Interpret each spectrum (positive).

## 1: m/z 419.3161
big peaks (above 50% of base peak): m/z 149.024 [C8H5O3+]; 71.086 [C5H11+]
mid-size peaks (10-50%): m/z 85.102 [C6H13+]; 57.070 [C4H9+]
small peaks (below 10%): m/z 253.852; 179.016; 167.034 [C8H7O4+]; 141.010
Result: Formula C26H42O4 ([M+H]+), rings plus double bonds: 6. No structure assigned. RT 299 s. CE 35.

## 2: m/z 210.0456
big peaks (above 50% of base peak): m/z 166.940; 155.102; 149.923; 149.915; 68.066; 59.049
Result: Unassigned. RT 300 s. CE 35.

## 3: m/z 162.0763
big peaks (above 50% of base peak): m/z 73.029 [C3H5O2+ loss of C3H7NO2]
mid-size peaks (10-50%): m/z 116.071 [C5H10NO2+ loss of CH2O2]; 70.066 [C4H8N+ loss of C2H4O4]
small peaks (below 10%): m/z 162.077 [precursor]; 144.066; 72.045
Result: Ion formula C6H12NO4+; adduct and structure open. RT 299 s. CE 35.

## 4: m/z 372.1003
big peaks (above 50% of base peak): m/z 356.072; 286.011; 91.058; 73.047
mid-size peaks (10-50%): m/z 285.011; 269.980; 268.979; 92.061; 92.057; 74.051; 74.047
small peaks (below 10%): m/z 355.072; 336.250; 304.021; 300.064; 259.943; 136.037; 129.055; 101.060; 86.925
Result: No annotation. RT 299 s. CE 35.

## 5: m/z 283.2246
big peaks (above 50% of base peak): m/z 283.226 [precursor]
mid-size peaks (10-50%): m/z 83.086 [C6H11+]; 69.070 [C5H9+]; 57.070 [C4H9+]
small peaks (below 10%): m/z 241.802; 219.015; 177.049; 97.102 [C7H13+]; 71.086 [C5H11+]; 55.054 [C4H7+]
Result: Ion C15H32NaO3+, likely [M+Na]+ of C15H32O3; structure open. This ion alone may not settle the call. RT 300 s. CE 35.

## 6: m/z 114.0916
big peaks (above 50% of base peak): m/z 114.092 [precursor]
mid-size peaks (10-50%): m/z 79.055 [C6H7+ loss of H2O + NH3]; 69.070 [C5H9+ loss of CH3NO]
small peaks (below 10%): m/z 97.065 [C6H9O+ loss of NH3]; 96.081 [C6H10N+ loss of H2O]; 68.050 [C4H6N+ loss of C2H6O]; 67.054 [C5H7+ loss of CH5NO]; 55.054 [C4H7+ loss of C2H5NO]
Result: Ion formula C6H12NO+; adduct and structure open. RT 299 s. CE 35.

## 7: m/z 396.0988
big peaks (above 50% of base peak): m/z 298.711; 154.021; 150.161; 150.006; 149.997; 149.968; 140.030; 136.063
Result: Unknown. RT 300 s. CE 35.

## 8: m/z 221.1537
big peaks (above 50% of base peak): m/z 193.159 [C13H21O+ loss of CO]; 137.097 [C9H13O+ loss of C5H8O]; 111.081 [C7H11O+]; 109.102 [C8H13+]; 107.086 [C8H11+]; 57.070 [C4H9+]
mid-size peaks (10-50%): m/z 175.149 [C13H19+ loss of CH2O2]; 165.092 [C10H13O2+ loss of C4H8]; 153.091 [C9H13O2+ loss of C5H8]; 133.101 [C10H13+ loss of C4H8O2]; 121.065 [C8H9O+]; 119.086 [C9H11+]; 109.065 [C7H9O+]; 105.070 [C8H9+]; 93.070 [C7H9+]; 91.055 [C7H7+]; 83.086 [C6H11+]; 81.070 [C6H9+]; 79.055 [C6H7+]; 69.070 [C5H9+]; 67.055 [C5H7+]; 55.055 [C4H7+]
Result: Ion formula C14H21O2+; adduct and structure open. RT 298 s. CE 35.

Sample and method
Species: Vibrio cholerae
Instrument: Thermo Fusion Orbitrap
Run details: strain: N16961 background; material: bacterial cells; method: rp pos; sample source: Bacterial origin; factor: mutanat
Data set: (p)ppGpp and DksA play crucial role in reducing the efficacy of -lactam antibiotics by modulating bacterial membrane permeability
